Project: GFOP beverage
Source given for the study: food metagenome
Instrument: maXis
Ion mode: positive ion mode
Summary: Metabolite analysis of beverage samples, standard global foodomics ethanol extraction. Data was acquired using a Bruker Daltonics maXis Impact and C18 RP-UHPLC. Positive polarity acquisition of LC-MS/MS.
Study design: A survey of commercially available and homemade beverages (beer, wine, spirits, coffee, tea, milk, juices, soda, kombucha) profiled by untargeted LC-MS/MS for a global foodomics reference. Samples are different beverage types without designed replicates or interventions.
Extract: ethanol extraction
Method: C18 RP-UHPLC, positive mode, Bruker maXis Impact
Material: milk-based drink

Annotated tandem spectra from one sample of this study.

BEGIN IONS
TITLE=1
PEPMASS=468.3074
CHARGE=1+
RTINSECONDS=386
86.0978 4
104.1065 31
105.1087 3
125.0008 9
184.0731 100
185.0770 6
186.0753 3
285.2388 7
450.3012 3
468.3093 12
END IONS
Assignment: lysophosphatidylcholine; LPC 14:0; C22H46NO7P; [M+H]+. The spectrum gives chain length, not branching or attachment site.
Annotated peaks: m/z 104.1065 C5H14NO+ | m/z 184.0731 C5H15NO4P+ | m/z 468.3093 C22H47NO7P+ precursor

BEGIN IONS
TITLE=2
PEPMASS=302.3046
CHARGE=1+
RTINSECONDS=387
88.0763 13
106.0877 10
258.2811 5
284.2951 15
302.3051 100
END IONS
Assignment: Likely formula C18H39NO2 ([M+H]+, ion C18H40NO2+). (p = 0.93).
Annotated peaks: m/z 88.0763 C4H10NO+ | m/z 284.2951 C18H38NO+ (H2O lost) | m/z 302.3051 C18H40NO2+ precursor
Possible structures (probability): 2,2'-(Tetradecylimino)diethanol, CCCCCCCCCCCCCCN(CCO)CCO as [M+H]+ (37%) | stearic acid, CCCCCCCCCCCCCCCCCC(=O)O as [M+NH4]+ (16%) | something else (47%)

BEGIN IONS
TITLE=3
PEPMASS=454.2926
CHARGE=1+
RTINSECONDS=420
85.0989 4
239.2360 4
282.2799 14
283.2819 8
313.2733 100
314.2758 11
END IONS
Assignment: Lipid: LPE 16:0 (C21H44NO7P, [M+H]+). The spectrum gives chain length, not branching or attachment site.
Annotated peaks: m/z 313.2733 C19H37O3+

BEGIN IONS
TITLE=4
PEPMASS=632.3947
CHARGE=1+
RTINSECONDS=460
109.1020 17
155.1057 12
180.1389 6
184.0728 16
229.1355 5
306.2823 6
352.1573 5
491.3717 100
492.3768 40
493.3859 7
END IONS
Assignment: The ion is C32H59NO9P+. (p = 0.97).
Annotated peaks: m/z 155.1057 C9H15O2+ | m/z 184.0728 C5H15NO4P+ | m/z 491.3717 C30H51O5+ | m/z 493.3859 C30H53O5+

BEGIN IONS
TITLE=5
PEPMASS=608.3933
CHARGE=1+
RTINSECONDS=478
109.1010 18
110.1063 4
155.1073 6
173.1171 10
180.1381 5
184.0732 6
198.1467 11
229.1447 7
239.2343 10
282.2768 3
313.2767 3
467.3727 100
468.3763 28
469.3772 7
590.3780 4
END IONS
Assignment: The ion is C30H59NO9P+. (p = 1.00).
Annotated peaks: m/z 109.1010 C8H13+ | m/z 173.1171 C9H17O3+ | m/z 180.1381 C11H18NO+ | m/z 184.0732 C5H15NO4P+ | m/z 467.3727 C28H51O5+

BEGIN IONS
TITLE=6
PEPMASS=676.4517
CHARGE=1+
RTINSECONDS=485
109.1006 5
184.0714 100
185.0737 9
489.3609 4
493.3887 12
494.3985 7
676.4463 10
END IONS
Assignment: The ion is C35H67NO9P+. Class: Glycerophospholipids. (p = 0.93).
Annotated peaks: m/z 109.1006 C8H13+ | m/z 184.0714 C9H12O4+• | m/z 493.3887 C30H53O5+ | m/z 494.3985 C33H52NO2+ | m/z 676.4463 C35H67NO9P+ precursor

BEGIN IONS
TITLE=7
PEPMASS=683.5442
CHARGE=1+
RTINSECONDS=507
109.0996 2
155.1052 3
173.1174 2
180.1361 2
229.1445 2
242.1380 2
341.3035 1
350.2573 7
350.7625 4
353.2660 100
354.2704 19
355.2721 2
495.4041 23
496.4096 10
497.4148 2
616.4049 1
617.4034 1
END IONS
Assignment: The ion is C38H76NaO8+. (p = 0.99)

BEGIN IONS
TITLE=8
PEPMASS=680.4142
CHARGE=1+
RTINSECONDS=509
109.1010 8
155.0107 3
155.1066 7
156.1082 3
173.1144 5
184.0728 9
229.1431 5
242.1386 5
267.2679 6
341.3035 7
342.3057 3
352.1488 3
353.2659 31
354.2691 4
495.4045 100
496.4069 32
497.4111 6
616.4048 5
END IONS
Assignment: The ion is C33H63NO11P+. (p = 0.98).
Annotated peaks: m/z 109.1010 C8H13+ | m/z 155.1066 C9H15O2+ | m/z 184.0728 C5H15NO4P+ | m/z 229.1431 C12H21O4+ | m/z 242.1386 C12H20NO4+ | m/z 267.2679 C18H35O+ | m/z 341.3035 C21H41O3+ | m/z 353.2659 C21H37O4+ | m/z 495.4045 C30H55O5+

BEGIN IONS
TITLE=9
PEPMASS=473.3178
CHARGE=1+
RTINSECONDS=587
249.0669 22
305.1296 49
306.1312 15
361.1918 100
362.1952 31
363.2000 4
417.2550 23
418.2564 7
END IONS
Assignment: Likely formula C29H45O3P ([M+H]+, ion C29H46O3P+). Class: Benzene and substituted derivatives. (p = 0.94).
Annotated peaks: m/z 249.0669 C13H14O3P+ | m/z 305.1296 C17H22O3P+ | m/z 361.1918 C21H30O3P+ | m/z 417.2550 C25H38O3P+ (C4H8 lost)
Possible structures for C29H45O3P [M+H]+ (probability): CC(C)(C)c1ccc(OP(C)(=O)Oc2ccc(C(C)(C)C)cc2C(C)(C)C)c(C(C)(C)C)c1 (25%) | bis(2,4-ditert-butylphenyl) methyl phosphite, COP(Oc1ccc(C(C)(C)C)cc1C(C)(C)C)Oc1ccc(C(C)(C)C)cc1C(C)(C)C (14%) | Cc1cc(C(C)(C)C)c(OP(O)Oc2ccc(C(C)(C)C)cc2C(C)(C)C)c(C(C)(C)C)c1 (11%) | something else (50%)

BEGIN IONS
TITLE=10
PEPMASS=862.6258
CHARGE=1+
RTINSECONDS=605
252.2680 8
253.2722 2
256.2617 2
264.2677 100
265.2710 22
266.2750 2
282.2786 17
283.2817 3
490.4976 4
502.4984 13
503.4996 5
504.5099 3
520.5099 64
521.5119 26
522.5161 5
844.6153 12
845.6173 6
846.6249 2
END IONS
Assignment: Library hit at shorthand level: Hex2Cer 18:1;O2/16:0 | C46H87NO13 | [M+H]+.
Annotated peaks: m/z 252.2680 C17H34N+ | m/z 256.2617 C16H34NO+ | m/z 264.2677 C18H34N+ | m/z 282.2786 C18H36NO+ | m/z 490.4976 C33H64NO+ | m/z 502.4984 C34H64NO+ | m/z 520.5099 C34H66NO2+ | m/z 844.6153 C46H86NO12+ (H2O lost)

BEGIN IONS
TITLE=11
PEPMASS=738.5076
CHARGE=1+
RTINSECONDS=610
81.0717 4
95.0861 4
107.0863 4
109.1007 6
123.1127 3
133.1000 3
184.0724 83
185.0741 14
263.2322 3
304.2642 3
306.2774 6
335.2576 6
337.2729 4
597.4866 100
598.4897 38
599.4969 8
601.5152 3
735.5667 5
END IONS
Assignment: The ion is C41H73NO8P+. Class: Glycerophospholipids. (p = 1.00).
Annotated peaks: m/z 109.1007 C8H13+ | m/z 184.0724 C5H15NO4P+ | m/z 306.2774 C20H36NO+ | m/z 335.2576 C21H35O3+ | m/z 337.2729 C21H37O3+ | m/z 597.4866 C39H65O4+

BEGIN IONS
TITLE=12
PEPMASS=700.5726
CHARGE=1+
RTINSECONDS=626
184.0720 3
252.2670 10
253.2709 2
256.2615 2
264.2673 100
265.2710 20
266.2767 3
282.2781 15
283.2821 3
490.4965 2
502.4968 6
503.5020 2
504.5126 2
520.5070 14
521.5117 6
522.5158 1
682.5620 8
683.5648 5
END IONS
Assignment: [M+H]+ of HexCer 18:1;O2/16:0, C40H77NO8 (rule-based lipid annotation). Double-bond positions are not determined.
Annotated peaks: m/z 252.2670 C17H34N+ | m/z 264.2673 C18H34N+ | m/z 282.2781 C18H36NO+ | m/z 502.4968 C34H64NO+ | m/z 520.5070 C34H66NO2+ | m/z 682.5620 C40H76NO7+ (H2O lost)

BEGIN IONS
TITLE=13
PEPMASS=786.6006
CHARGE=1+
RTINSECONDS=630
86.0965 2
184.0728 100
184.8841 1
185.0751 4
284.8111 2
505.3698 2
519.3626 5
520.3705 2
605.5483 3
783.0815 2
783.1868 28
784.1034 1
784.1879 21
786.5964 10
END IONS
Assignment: Level 3: PC 36:2 | C44H84NO8P | [M+H]+.
Annotated peaks: m/z 184.0728 C5H15NO4P+ | m/z 786.5964 C44H85NO8P+ precursor

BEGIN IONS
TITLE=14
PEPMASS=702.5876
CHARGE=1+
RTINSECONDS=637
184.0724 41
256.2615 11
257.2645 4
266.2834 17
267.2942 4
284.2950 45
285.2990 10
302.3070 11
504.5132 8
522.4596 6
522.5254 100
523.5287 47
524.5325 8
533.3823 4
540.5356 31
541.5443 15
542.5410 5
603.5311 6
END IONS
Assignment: Tentative: HexCer 34:0;O2 (C40H79NO8, [M+H]+).
Annotated peaks: m/z 184.0724 C9H12O4+• | m/z 256.2615 C16H34NO+ | m/z 266.2834 C18H36N+ | m/z 284.2950 C18H38NO+ | m/z 504.5132 C34H66NO+ | m/z 522.5254 C34H68NO2+

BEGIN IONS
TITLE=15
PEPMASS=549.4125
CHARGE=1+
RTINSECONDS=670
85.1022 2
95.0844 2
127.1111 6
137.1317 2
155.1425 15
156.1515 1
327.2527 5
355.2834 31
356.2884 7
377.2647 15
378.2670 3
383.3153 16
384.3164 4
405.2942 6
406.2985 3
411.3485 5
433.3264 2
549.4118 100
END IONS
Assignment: Likely formula C31H58O6 ([M+Na]+, ion C31H58NaO6+). (p = 0.98).
Annotated peaks: m/z 95.0844 C7H11+ | m/z 127.1111 C8H15O+ | m/z 137.1317 C10H17+ | m/z 155.1425 C10H19O+ | m/z 327.2527 C19H35O4+ | m/z 355.2834 C21H39O4+ | m/z 377.2647 C21H38NaO4+ | m/z 383.3153 C23H43O4+ | m/z 405.2942 C23H42NaO4+ | m/z 433.3264 C25H46NaO4+ | m/z 549.4118 C31H58NaO6+ precursor

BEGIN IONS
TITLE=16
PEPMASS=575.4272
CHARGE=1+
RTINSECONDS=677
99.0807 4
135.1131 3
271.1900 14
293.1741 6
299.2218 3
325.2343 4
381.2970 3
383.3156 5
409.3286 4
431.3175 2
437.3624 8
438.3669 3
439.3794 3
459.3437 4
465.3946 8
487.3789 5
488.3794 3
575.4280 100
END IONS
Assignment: Likely formula C33H60O6 ([M+Na]+, ion C33H60NaO6+). (p = 0.97).
Annotated peaks: m/z 99.0807 C6H11O+ | m/z 271.1900 C15H27O4+ | m/z 293.1741 C17H25O4+ | m/z 299.2218 C17H31O4+ | m/z 383.3156 C23H43O4+ | m/z 437.3624 C27H49O4+ | m/z 459.3437 C27H48NaO4+ | m/z 465.3946 C29H53O4+ | m/z 487.3789 C31H51O4+ (C2H9NaO2 lost) | m/z 575.4280 C33H60NaO6+ precursor

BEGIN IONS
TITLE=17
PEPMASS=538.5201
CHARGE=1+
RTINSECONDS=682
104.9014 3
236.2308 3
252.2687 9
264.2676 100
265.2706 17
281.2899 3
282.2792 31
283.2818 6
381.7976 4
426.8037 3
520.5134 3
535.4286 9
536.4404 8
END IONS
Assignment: ceramide; Cer 18:1;O2/16:0; C34H67NO3; [M+H]+.
Annotated peaks: m/z 252.2687 C17H34N+ | m/z 264.2676 C18H34N+ | m/z 282.2792 C18H36NO+

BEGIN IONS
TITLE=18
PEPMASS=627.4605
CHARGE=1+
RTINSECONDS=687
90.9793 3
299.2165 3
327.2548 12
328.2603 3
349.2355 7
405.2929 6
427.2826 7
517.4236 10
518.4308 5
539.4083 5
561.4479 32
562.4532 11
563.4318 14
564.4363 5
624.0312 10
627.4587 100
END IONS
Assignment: Likely formula C37H64O6 ([M+Na]+, ion C37H64NaO6+). (p = 0.95).
Annotated peaks: m/z 90.9793 C3NaO2+ | m/z 299.2165 C15H32NaO4+ | m/z 427.2826 C25H40NaO4+ | m/z 563.4318 C34H59O6+ (C3H5Na lost) | m/z 627.4587 C37H64NaO6+ precursor

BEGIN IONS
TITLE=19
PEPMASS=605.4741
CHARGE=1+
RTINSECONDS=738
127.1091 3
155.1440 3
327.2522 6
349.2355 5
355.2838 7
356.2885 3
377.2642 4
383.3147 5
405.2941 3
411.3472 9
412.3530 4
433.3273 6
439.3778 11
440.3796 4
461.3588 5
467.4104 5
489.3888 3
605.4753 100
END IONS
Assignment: Tentative composition C35H66NaO6+.
Annotated peaks: m/z 327.2522 C19H35O4+ | m/z 349.2355 C19H34NaO4+ | m/z 355.2838 C21H39O4+ | m/z 377.2642 C21H38NaO4+ | m/z 383.3147 C23H43O4+ | m/z 405.2941 C23H42NaO4+ | m/z 411.3472 C25H47O4+ | m/z 433.3273 C25H46NaO4+ | m/z 439.3778 C27H51O4+ | m/z 461.3588 C27H50NaO4+ | m/z 467.4104 C29H55O4+ | m/z 489.3888 C29H54NaO4+ | m/z 605.4753 C35H66NaO6+ precursor

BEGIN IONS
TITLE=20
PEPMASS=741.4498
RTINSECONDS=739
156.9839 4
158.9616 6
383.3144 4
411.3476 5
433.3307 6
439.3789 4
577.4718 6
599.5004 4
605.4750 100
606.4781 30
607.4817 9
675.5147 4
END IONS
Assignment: Unknown.

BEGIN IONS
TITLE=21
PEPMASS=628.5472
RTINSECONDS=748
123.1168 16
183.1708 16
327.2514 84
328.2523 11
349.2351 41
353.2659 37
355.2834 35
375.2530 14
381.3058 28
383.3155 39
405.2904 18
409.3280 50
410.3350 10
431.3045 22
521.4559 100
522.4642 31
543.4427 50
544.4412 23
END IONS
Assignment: Unassigned.

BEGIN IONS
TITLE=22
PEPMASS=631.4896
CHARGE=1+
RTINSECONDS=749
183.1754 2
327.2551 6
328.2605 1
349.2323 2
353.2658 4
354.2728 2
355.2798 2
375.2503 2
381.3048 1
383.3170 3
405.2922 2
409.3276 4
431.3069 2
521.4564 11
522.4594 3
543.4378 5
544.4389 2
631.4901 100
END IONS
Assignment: Likely formula C37H68O6 ([M+Na]+, ion C37H68NaO6+). (p = 0.98).
Annotated peaks: m/z 349.2323 C19H34NaO4+ | m/z 355.2798 C19H40NaO4+ | m/z 375.2503 C21H36NaO4+ | m/z 521.4564 C33H61O4+ | m/z 631.4901 C37H68NaO6+ precursor

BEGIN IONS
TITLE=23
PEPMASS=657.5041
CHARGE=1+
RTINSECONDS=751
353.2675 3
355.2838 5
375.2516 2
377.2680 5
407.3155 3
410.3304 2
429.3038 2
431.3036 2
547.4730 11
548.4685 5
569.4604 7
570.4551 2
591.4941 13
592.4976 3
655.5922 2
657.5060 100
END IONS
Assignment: Likely formula C39H70O6 ([M+Na]+, ion C39H70NaO6+). (p = 0.94).
Annotated peaks: m/z 353.2675 C21H37O4+ | m/z 355.2838 C21H39O4+ | m/z 375.2516 C23H35O4+ | m/z 377.2680 C23H37O4+ | m/z 407.3155 C25H43O4+ | m/z 547.4730 C35H63O4+ | m/z 657.5060 C39H70NaO6+ precursor

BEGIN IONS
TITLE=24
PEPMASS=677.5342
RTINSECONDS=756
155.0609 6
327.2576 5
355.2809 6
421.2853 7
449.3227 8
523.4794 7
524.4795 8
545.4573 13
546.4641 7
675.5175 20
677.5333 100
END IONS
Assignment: Not annotated.

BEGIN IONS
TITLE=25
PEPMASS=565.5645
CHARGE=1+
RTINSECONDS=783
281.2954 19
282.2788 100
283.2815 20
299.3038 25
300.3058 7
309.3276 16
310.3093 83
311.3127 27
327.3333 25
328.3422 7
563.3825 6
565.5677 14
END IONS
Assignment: Likely formula C36H72N2O2 ([M+H]+, ion C36H73N2O2+). (p = 0.99).
Annotated peaks: m/z 281.2954 C18H37N2+ | m/z 282.2788 C18H36NO+ | m/z 299.3038 C18H39N2O+ | m/z 310.3093 C20H40NO+ | m/z 565.5677 C36H73N2O2+ precursor
Possible structures for C36H72N2O2 [M+H]+ (probability): N-[2-(hexadecanoylamino)ethyl]octadecanamide, CCCCCCCCCCCCCCCCCC(=O)NCCNC(=O)CCCCCCCCCCCCCCC (61%) | something else (39%)

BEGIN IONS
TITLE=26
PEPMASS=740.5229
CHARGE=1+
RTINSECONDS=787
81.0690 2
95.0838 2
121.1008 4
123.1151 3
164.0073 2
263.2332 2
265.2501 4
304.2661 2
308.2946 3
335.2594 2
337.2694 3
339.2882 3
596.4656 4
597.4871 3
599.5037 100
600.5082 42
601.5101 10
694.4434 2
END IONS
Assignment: Lipid: PE 36:4 (C41H74NO8P, [M+H]+).
Annotated peaks: m/z 121.1008 C9H13+ | m/z 599.5037 C39H67O4+

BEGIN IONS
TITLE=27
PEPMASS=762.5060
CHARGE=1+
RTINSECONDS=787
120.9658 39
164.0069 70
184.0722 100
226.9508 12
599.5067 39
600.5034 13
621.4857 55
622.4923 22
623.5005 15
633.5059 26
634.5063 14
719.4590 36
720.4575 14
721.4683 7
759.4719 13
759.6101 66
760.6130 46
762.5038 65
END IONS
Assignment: The ion is C41H74NNaO8P+. (p = 0.95).
Annotated peaks: m/z 164.0069 C2H8NNaO4P+ | m/z 719.4590 C39H69NaO8P+ (C2H5N lost) | m/z 720.4575 C38H68NNaO8P+ (C3H6 lost) | m/z 762.5038 C41H74NNaO8P+ precursor

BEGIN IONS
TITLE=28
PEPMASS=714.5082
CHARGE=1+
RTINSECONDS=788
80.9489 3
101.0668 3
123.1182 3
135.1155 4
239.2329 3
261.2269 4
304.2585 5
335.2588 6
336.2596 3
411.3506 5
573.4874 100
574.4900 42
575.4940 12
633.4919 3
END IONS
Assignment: Lipid: PE 34:3 (C39H72NO8P, [M+H]+).
Annotated peaks: m/z 135.1155 C10H15+ | m/z 573.4874 C37H65O4+
